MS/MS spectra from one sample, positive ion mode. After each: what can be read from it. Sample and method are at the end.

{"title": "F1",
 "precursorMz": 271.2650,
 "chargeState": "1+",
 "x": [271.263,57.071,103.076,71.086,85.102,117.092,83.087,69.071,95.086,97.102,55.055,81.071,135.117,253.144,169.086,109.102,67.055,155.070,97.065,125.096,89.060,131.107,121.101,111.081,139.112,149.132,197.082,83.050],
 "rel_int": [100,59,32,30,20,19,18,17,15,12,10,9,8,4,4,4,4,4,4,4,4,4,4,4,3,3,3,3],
 "annotation": ["C17H35O2+ (precursor)","C4H9+","C5H11O2+ (loss of C12H24)","C5H11+","C6H13+ (loss of C11H22O2)","C6H13O2+ (loss of C11H22)","C6H11+ (loss of C11H24O2)","C5H9+","C7H11+ (loss of C10H24O2)","C7H13+ (loss of C10H22O2)","C4H7+","C6H9+ (loss of C11H26O2)","C10H15+ (loss of C7H20O2)","","","C8H13+ (loss of C9H22O2)","C5H7+","","C6H9O+ (loss of C11H26O)","C8H13O+ (loss of C9H22O)","","C7H15O2+ (loss of C10H20)","C9H13+ (loss of C8H22O2)","C7H11O+ (loss of C10H24O)","C9H15O+ (loss of C8H20O)","C11H17+ (loss of C6H18O2)","","C5H7O+ (loss of C12H28O)"]}
Result: Ion C17H35O2+, likely [M+H]+ of C17H34O2; structure open. Class: Fatty Acyls. Eluted at 3401 s.
Possible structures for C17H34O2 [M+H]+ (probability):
- Methyl hexadecanoate, CCCCCCCCCCCCCCCC(=O)OC: 0.38
- something else: 0.62

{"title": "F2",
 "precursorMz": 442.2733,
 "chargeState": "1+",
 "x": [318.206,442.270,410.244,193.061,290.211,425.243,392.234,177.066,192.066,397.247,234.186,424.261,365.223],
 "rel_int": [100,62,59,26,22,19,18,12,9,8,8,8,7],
 "annotation": ["C19H28NO3+ (loss of C6H8N2O)","C25H36N3O4+ (precursor)","C24H32N3O3+ (loss of CH4O)","C9H9N2O3+","C18H28NO2+ (loss of C7H8N2O2)","C25H33N2O4+ (loss of NH3)","C24H30N3O2+ (loss of CH6O2)","C9H9N2O2+","C10H10NO3+","C24H33N2O3+ (loss of CH3NO)","C15H24NO+","C25H34N3O3+ (loss of H2O)","C23H29N2O2+ (loss of C2H7NO2)"]}
Result: Ion formula C25H36N3O4+; adduct and structure open. Eluted at 3402 s.

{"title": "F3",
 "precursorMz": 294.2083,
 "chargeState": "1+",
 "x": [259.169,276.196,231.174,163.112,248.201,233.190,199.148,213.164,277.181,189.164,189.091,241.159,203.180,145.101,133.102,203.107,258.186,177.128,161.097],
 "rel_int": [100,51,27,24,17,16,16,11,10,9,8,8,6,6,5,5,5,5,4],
 "annotation": ["C17H23O2+ (loss of H2O + NH3)","C17H26NO2+ (loss of H2O)","C16H23O+ (loss of CH5NO2)","C11H15O+ (loss of C6H13NO2)","C16H26NO+ (loss of CH2O2)","C16H25O+ (loss of CH3NO2)","C15H19+ (loss of C2H9NO3)","C16H21+ (loss of CH7NO3)","C17H25O3+ (loss of NH3)","C14H21+ (loss of C3H7NO3)","","C17H21O+ (loss of 2 H2O + NH3)","C15H23+ (loss of C2H5NO3)","C11H13+ (loss of C6H15NO3)","C10H13+ (loss of C7H15NO3)","","C17H24NO+ (loss of 2 H2O)","C12H17O+ (loss of C5H11NO2)","C11H13O+ (loss of C6H15NO2)"]}
Result: Ion formula C17H28NO3+; adduct and structure open. Eluted at 3401 s.

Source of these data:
Organism or sample type: Streptomyces coelicolor
Instrument: Diones UltiMate 3000
Study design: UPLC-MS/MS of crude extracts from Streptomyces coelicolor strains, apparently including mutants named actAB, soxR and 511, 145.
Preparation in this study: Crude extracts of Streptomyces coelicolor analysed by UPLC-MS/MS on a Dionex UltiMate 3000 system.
Data set: Streptomyces data August 2019
